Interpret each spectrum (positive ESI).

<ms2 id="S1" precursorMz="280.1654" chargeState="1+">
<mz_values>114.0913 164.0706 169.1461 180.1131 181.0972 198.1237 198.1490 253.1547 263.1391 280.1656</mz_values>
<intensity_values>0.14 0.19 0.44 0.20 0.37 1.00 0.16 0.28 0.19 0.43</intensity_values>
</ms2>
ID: Likely formula C14H21N3O3 ([M+H]+, ion C14H22N3O3+). Estimated probability 0.85. Retention time: 27.6 min.
Peaks:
- 114.0913 C6H12NO+ (loss of C8H10N2O2)
- 164.0706 C9H10NO2+ (loss of C5H12N2O)
- 180.1131 C9H14N3O+ (loss of C5H8O2)
- 181.0972 C9H13N2O2+ (loss of C5H9NO)
- 198.1237 C9H16N3O2+ (loss of C5H6O)
- 198.1490 C11H20NO2+ (loss of C3H2N2O)
- 253.1547 C13H21N2O3+ (loss of HCN)
- 263.1391 C14H19N2O3+ (loss of NH3)
- 280.1656 C14H22N3O3+ precursor

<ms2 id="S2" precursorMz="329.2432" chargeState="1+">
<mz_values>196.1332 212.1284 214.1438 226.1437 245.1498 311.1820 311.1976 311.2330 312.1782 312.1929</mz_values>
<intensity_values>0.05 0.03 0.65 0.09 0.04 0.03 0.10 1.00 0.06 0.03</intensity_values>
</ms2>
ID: Ion formula probably C17H33N2O4+. Estimated probability 0.62. Retention time: 29.5 min.
Peaks:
- 196.1332 C11H18NO2+ (loss of C6H15NO2)
- 214.1438 C11H20NO3+ (loss of C6H13NO)
- 226.1437 C12H20NO3+ (loss of C5H13NO)
- 245.1498 C11H21N2O4+ (loss of C6H12)
- 311.2330 C17H31N2O3+ (loss of H2O)

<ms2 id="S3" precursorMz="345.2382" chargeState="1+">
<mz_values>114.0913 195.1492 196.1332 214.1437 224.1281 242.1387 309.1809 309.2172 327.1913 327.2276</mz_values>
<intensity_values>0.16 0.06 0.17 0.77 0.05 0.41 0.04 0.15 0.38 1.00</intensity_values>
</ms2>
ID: Likely formula C17H32N2O5 ([M+H]+, ion C17H33N2O5+). Estimated probability 0.92. Retention time: 29.8 min.
Peaks:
- 114.0913 C6H12NO+
- 195.1492 C11H19N2O+ (loss of C6H14O4)
- 196.1332 C11H18NO2+ (loss of C6H15NO3)
- 214.1437 C11H20NO3+ (loss of C6H13NO2)
- 242.1387 C12H20NO4+ (loss of C5H13NO)
- 309.2172 C17H29N2O3+ (loss of 2 H2O)
- 327.2276 C17H31N2O4+ (loss of H2O)

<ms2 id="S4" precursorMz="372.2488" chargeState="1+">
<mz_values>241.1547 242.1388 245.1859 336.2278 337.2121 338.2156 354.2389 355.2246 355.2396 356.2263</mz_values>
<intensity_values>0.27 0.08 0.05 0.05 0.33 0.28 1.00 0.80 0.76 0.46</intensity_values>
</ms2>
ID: Likely formula C18H33N3O5 ([M+H]+, ion C18H34N3O5+). Estimated probability 0.93. Retention time: 27.9 min.
Peaks:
- 241.1547 C12H21N2O3+ (loss of C6H13NO2)
- 242.1388 C12H20NO4+ (loss of C6H14N2O)
- 245.1859 C12H25N2O3+ (loss of C6H9NO2)
- 336.2278 C18H30N3O3+ (loss of 2 H2O)
- 337.2121 C18H29N2O4+ (loss of H2O + NH3)
- 354.2389 C18H32N3O4+ (loss of H2O)
- 355.2246 C18H31N2O5+ (loss of NH3)

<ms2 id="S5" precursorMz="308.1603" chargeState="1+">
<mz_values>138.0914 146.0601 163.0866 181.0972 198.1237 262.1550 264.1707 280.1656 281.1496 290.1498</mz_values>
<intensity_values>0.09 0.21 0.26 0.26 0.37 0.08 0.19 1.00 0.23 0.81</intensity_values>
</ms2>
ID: Composition C15H22N3O4+; not identified further. Estimated probability 0.99. Retention time: 27.8 min.
Peaks:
- 138.0914 C8H12NO+ (loss of C7H10N2O3)
- 146.0601 C9H8NO+ (loss of C6H14N2O3)
- 163.0866 C9H11N2O+ (loss of C6H11NO3)
- 181.0972 C9H13N2O2+ (loss of C6H9NO2)
- 198.1237 C9H16N3O2+ (loss of C6H6O2)
- 262.1550 C14H20N3O2+ (loss of CH2O2)
- 264.1707 C14H22N3O2+ (loss of CO2)
- 280.1656 C14H22N3O3+ (loss of CO)
- 281.1496 C14H21N2O4+ (loss of HCN)
- 290.1498 C15H20N3O3+ (loss of H2O)

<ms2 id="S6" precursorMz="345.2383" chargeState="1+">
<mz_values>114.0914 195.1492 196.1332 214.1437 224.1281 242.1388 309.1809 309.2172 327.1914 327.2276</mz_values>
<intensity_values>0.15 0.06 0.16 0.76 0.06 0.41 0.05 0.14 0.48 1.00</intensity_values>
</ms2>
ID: Likely formula C17H32N2O5 ([M+H]+, ion C17H33N2O5+). Estimated probability 0.92. Retention time: 29.2 min.
Peaks:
- 114.0914 C6H12NO+
- 195.1492 C11H19N2O+ (loss of C6H14O4)
- 196.1332 C11H18NO2+ (loss of C6H15NO3)
- 214.1437 C11H20NO3+ (loss of C6H13NO2)
- 242.1388 C12H20NO4+ (loss of C5H13NO)
- 309.2172 C17H29N2O3+ (loss of 2 H2O)
- 327.2276 C17H31N2O4+ (loss of H2O)

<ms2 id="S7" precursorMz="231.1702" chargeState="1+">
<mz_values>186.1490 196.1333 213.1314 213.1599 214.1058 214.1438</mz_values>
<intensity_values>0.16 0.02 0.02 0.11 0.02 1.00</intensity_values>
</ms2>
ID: Likely formula C11H22N2O3 ([M+H]+, ion C11H23N2O3+). Estimated probability 0.76. Retention time: 29.7 min.
Candidates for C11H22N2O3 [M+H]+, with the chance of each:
- NCCCCCNC(=O)CCCCC(=O)O (in silico): 0.15
- NCCCCNC(=O)CCCCCC(=O)O (in silico): 0.05
- none of these: 0.80
Peaks:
- 186.1490 C10H20NO2+ (loss of CH3NO)
- 213.1599 C11H21N2O2+ (loss of H2O)
- 214.1438 C11H20NO3+ (loss of NH3)

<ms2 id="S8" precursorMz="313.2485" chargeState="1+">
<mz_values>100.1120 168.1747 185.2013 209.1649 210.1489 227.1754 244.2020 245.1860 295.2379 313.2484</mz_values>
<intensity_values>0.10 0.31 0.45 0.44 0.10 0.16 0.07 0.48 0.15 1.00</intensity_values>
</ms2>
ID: Likely formula C17H32N2O3 ([M+H]+, ion C17H33N2O3+). Likely class: Fatty Acyls. Estimated probability 0.76. Retention time: 28.3 min.
Candidates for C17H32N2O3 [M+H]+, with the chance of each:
- O=C(O)CCCCC(=O)NCCCCCCNC1CCCC1 (in silico): 0.10
- none of these: 0.90
Peaks:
- 100.1120 C6H14N+
- 168.1747 C11H22N+ (loss of C6H11NO3)
- 185.2013 C11H25N2+ (loss of C6H8O3)
- 209.1649 C12H21N2O+ (loss of C5H12O2)
- 210.1489 C12H20NO2+ (loss of C5H13NO)
- 227.1754 C12H23N2O2+ (loss of C5H10O)
- 245.1860 C12H25N2O3+ (loss of C5H8)
- 295.2379 C17H31N2O2+ (loss of H2O)
- 313.2484 C17H33N2O3+ precursor

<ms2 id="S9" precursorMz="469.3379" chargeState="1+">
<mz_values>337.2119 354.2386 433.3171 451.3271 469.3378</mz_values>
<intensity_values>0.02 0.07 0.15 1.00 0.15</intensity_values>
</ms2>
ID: Likely formula C24H44N4O5 ([M+H]+, ion C24H45N4O5+). Likely class: Lactams. Estimated probability 0.94. Retention time: 27.7 min.
Peaks:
- 354.2386 C18H32N3O4+ (loss of C6H13NO)
- 433.3171 C24H41N4O3+ (loss of 2 H2O)
- 451.3271 C24H43N4O4+ (loss of H2O)
- 469.3378 C24H45N4O5+ precursor

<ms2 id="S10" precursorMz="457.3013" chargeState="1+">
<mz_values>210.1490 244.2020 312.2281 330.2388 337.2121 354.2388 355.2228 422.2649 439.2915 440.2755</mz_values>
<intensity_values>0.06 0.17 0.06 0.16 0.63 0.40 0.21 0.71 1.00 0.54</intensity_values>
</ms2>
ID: Likely formula C22H40N4O6 ([M+H]+, ion C22H41N4O6+). Estimated probability 0.99. Retention time: 29.5 min.
Peaks:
- 210.1490 C12H20NO2+
- 244.2020 C12H26N3O2+
- 312.2281 C16H30N3O3+ (loss of C6H11NO3)
- 330.2388 C16H32N3O4+ (loss of C6H9NO2)
- 337.2121 C18H29N2O4+ (loss of C4H12N2O2)
- 354.2388 C18H32N3O4+ (loss of C4H9NO2)
- 355.2228 C18H31N2O5+ (loss of C4H10N2O)
- 422.2649 C22H36N3O5+ (loss of H2O + NH3)
- 439.2915 C22H39N4O5+ (loss of H2O)
- 440.2755 C22H38N3O6+ (loss of NH3)

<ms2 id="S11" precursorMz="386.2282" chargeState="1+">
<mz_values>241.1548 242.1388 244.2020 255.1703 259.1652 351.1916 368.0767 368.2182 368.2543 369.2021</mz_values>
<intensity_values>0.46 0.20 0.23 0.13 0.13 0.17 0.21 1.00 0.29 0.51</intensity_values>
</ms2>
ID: Likely formula C18H31N3O6 ([M+H]+, ion C18H32N3O6+). Likely class: Carboxylic acids and derivatives. Estimated probability 0.95. Retention time: 29.6 min.
Peaks:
- 241.1548 C12H21N2O3+ (loss of C6H11NO3)
- 242.1388 C12H20NO4+ (loss of C6H12N2O2)
- 244.2020 C12H26N3O2+ (loss of C6H6O4)
- 255.1703 C13H23N2O3+ (loss of C5H9NO3)
- 259.1652 C12H23N2O4+ (loss of C6H9NO2)
- 351.1916 C18H27N2O5+ (loss of H2O + NH3)
- 368.2182 C18H30N3O5+ (loss of H2O)
- 369.2021 C18H29N2O6+ (loss of NH3)

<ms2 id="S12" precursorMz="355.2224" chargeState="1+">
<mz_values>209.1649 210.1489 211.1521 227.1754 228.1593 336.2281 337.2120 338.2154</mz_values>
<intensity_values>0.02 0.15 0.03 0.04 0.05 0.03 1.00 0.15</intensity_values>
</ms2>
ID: Ion formula probably C18H31N2O5+. Estimated probability 0.81. Retention time: 29.4 min.
Peaks:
- 210.1489 C12H20NO2+ (loss of C6H11NO3)
- 227.1754 C12H23N2O2+ (loss of C6H8O3)
- 228.1593 C12H22NO3+ (loss of C6H9NO2)
- 337.2120 C18H29N2O4+ (loss of H2O)

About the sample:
Source given for the study: environmental samples
Mass spectrometer: LTQ Orbitrap Velos Pro
Preparation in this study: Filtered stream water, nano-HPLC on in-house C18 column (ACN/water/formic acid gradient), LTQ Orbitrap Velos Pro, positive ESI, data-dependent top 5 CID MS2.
Sample: time: day 0; microcosm type: abiotic; health: hydraulic fracturing unimpacted; material: stream water; treatment: DBNPA biocide; setting: East Elk stream
Data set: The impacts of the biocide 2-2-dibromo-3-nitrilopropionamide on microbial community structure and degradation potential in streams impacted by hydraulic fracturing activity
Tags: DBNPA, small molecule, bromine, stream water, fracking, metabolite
